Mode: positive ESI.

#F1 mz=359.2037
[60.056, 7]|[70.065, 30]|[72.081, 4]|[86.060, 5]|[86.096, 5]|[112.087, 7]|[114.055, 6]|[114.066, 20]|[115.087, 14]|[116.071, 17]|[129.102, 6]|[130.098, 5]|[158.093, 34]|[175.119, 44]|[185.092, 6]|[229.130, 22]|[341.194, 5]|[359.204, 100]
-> Ion C14H27N6O5+, likely [M+H]+ of C14H26N6O5; structure open. Confidence 0.75. It comes off at 23 s.
Peaks: 359.204 C14H27N6O5+ (precursor); 341.194 C14H25N6O4+ (loss of H2O); 229.130 C9H17N4O3+; 185.092 C8H13N2O3+; 175.119 C6H15N4O2+; 158.093 C6H12N3O2+; 130.098 C5H12N3O+; 129.102 C6H13N2O+; 116.071 C5H10NO2+; 115.087 C5H11N2O+; 114.066 C4H8N3O+; 114.055 C5H8NO2+; 112.087 C5H10N3+; 86.096 C5H12N+; 86.060 C4H8NO+; 72.081 C4H10N+; 70.065 C4H8N+

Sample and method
Source: Mus musculus
Acquired on: Q Exactive
Method: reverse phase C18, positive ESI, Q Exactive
Material: liver
Extract: methanol-water (1:1)
Study: ABX 3D Mouse Plates 1-16
